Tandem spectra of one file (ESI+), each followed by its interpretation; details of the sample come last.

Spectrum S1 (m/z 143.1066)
71.049 100 C4H7O+ loss of C4H8O
107.085 59 C8H11+ loss of 2 H2O
85.065 56 C5H9O+ loss of C3H6O
125.096 53 C8H13O+ loss of H2O
97.101 27 C7H13+ loss of CH2O2
143.107 24 precursor
73.065 13 C4H9O+ loss of C4H6O
83.085 13 C6H11+ loss of C2H4O2
55.055 12 C4H7+ loss of C4H8O2
83.049 9 C5H7O+ loss of C3H8O
57.070 8 C4H9+ loss of C4H6O2
69.034 8 C4H5O+ loss of C4H10O
120.024 7
81.070 6 C6H9+ loss of C2H6O2
126.099 4
108.089 4
67.054 4
72.052 4
69.070 3
79.054 3
125.023 3
59.049 3
97.065 3
86.068 3
Call: The ion is C8H15O2+. Retention time: 0.7 min.

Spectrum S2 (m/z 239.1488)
89.060 100 C4H9O2+ loss of C6H14O4
133.086 43 C6H13O3+ loss of C4H10O3
239.148 9 precursor
105.033 9 C7H5O+ loss of C3H18O5
163.075 8
195.123 7 C8H19O5+ loss of C2H4O
221.079 6
95.049 6 C6H7O+ loss of C4H16O5
177.112 5 C8H17O4+ loss of C2H6O2
107.070 4 C4H11O3+ loss of C6H12O3
59.049 4 C3H7O+ loss of C7H16O5
221.116 4
99.044 4
151.096 4
81.070 3
109.065 3
111.080 3
95.085 3
193.085 3
123.080 3
140.047 3
153.090 3
179.070 3
155.070 3
109.101 3
199.062 3
90.063 2
151.076 2
Call: The ion is C10H23O6+. Possibly formed in the source. Retention time: 0.7 min.

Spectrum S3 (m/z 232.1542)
72.081 100 C4H10N+ loss of C7H12O4
85.028 92 C4H5O2+ loss of C7H17NO2
232.154 64 precursor
173.081 24 C8H13O4+ loss of C3H9N
208.959 18
86.096 16 C5H12N+ loss of C6H10O4
99.044 15 C5H7O2+ loss of C6H15NO2
197.081 15
95.049 15 C6H7O+ loss of C5H15NO3
125.096 15 C8H13O+ loss of C3H9NO3
215.091 13
60.081 12 C3H10N+ loss of C8H12O4
55.055 12 C4H7+ loss of C7H15NO4
191.049 11
111.081 11 C7H11O+ loss of C4H11NO3
97.065 11 C6H9O+ loss of C5H13NO3
109.065 10 C7H9O+ loss of C4H13NO3
155.070 10 C8H11O3+ loss of C3H11NO
113.060 10 C6H9O2+ loss of C5H13NO2
137.059 10 C8H9O2+ loss of C3H13NO2
151.075 10 C9H11O2+ loss of C2H11NO2
73.084 9
81.070 8 C6H9+ loss of C5H13NO4
132.102 8 C6H14NO2+ loss of C5H8O2
107.085 7 C8H11+ loss of C3H11NO4
179.070 7
71.049 7 C4H7O+ loss of C7H15NO3
169.086 7 C9H13O3+ loss of C2H9NO
Call: acylcarnitine; CAR 4:0; C11H21NO4; [M+H]+. Retention time: 0.8 min.

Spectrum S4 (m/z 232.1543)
85.028 100 C4H5O2+ loss of C7H17NO2
232.154 64 precursor
173.081 22 C8H13O4+ loss of C3H9N
60.081 12 C3H10N+ loss of C8H12O4
86.096 5 C5H12N+ loss of C6H10O4
200.044 4
176.972 4
74.060 4
191.039 3
214.144 3
144.102 3
71.049 3
188.118 3
118.086 2
99.044 2
194.982 2
Call: acylcarnitine; CAR 4:0; C11H21NO4; [M+H]+. The spectrum gives chain length, not branching or attachment site. Retention time: 0.4 min.

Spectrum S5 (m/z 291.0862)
139.039 100 C7H7O3+ loss of C8H8O3
123.044 49 C7H7O2+ loss of C8H8O4
165.055 18 C9H9O3+ loss of C6H6O3
147.044 16 C9H7O2+ loss of C6H8O4
207.065 11 C11H11O4+ loss of C4H4O2
291.086 9 precursor
140.042 4
161.060 4 C10H9O2+ loss of C5H6O4
151.039 3 C8H7O3+ loss of C7H8O3
179.070 3 C10H11O3+ loss of C5H4O3
169.049 2 C8H9O4+ loss of C7H6O2
124.047 2
Call: epicatechin, C15H14O6, [M+H]+, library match (level 2). SMILES Oc1cc(O)c2c(c1)OC(c1ccc(O)c(O)c1)C(O)C2 Could also be 3`,4,4`,5,7-Pentahydroxyflavan (Oc1cc(O)c2c(c1)OC(c1ccc(O)c(O)c1)CC2O). Retention time: 0.6 min.

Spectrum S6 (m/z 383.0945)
383.093 100 precursor
185.042 20 C6H10NaO5+ loss of C9H10O5
221.042 14 C9H10NaO5+ loss of C6H10O5
221.077 10 C10H14NaO4+ loss of C5H6O6
220.071 6 C10H13NaO4+•
366.202 3
140.068 1
266.186 1
222.082 1
103.039 1 C4H7O3+
125.097 1 C8H13O+
250.118 1
352.114 1
109.064 1
271.871 1
112.855 1
84.966 1
Call: Likely formula C15H20O10 ([M+Na]+, ion C15H20NaO10+). Retention time: 0.7 min.
Possible structures for C15H20O10 [M+Na]+ (probability): 10% Benzoic acid + 1O, 2MeO, O-Hex, COc1cc(C(=O)OC2OC(CO)C(O)C(O)C2O)cc(OC)c1O; 8% Glucosyringic acid, COc1cc(C(=O)O)cc(OC)c1OC1OC(CO)C(O)C(O)C1O; 82% none of these

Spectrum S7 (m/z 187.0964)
141.091 100 C8H13O2+ loss of CH2O2
123.080 69 C8H11O+ loss of CH2O2 + H2O
81.070 68 C6H9+ loss of C3H6O4
146.060 56
99.080 41 C6H11O+ loss of C3H4O3
169.086 40 C9H13O3+ loss of H2O
109.065 38 C7H9O+ loss of C2H6O3
127.075 37 C7H11O2+ loss of C2H4O2
142.122 28
151.075 28 C9H11O2+ loss of 2 H2O
95.085 26 C7H11+ loss of C2H4O4
187.096 21 precursor
153.031 16
99.044 15 C5H7O2+ loss of C4H8O2
88.021 12
97.065 11 C6H9O+ loss of C3H6O3
144.081 11
154.058 10
67.054 10 C5H7+ loss of C4H8O4
71.049 10 C4H7O+ loss of C5H8O3
123.117 9
105.070 9 C8H9+ loss of CH6O4
127.039 9 C6H7O3+ loss of C3H8O
85.065 8 C5H9O+ loss of C4H6O3
79.054 8 C6H7+ loss of C3H8O4
144.025 8
85.028 8 C4H5O2+ loss of C5H10O2
113.023 8 C5H5O3+ loss of C4H10O
Call: Likely formula C9H14O4 ([M+H]+, ion C9H15O4+). Retention time: 0.6 min.

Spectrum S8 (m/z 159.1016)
97.065 100 C6H9O+ loss of C2H6O2
141.091 68 C8H13O2+ loss of H2O
95.085 26 C7H11+ loss of CH2O2 + H2O
70.065 20
113.964 19
113.071 17
113.059 17 C6H9O2+ loss of C2H6O
131.974 14
123.080 14 C8H11O+ loss of 2 H2O
71.049 14 C4H7O+ loss of C4H8O2
81.070 13 C6H9+ loss of C2H6O3
99.044 11 C5H7O2+ loss of C3H8O
141.055 7
142.086 6
98.068 6
99.080 6 C6H11O+ loss of C2H4O2
114.055 6
95.049 5 C6H7O+ loss of C2H8O2
102.091 5
85.028 5 C4H5O2+ loss of C4H10O
105.020 4
69.070 4 C5H9+ loss of C3H6O3
142.095 4
113.096 4
123.044 4
72.937 3
115.087 3
67.054 3
Call: Formula only (level 4): C8H14O3, [M+H]+. Retention time: 0.5 min.

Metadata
Source given for the study: built environment
Mass spectrometer: Q Exactive
Setting: teaching building
Material: plastic surface swab
Extract: 50% ethanol
Method: C18 positive ESI Q Exactive Plus
Surface location: garbage_can
Study: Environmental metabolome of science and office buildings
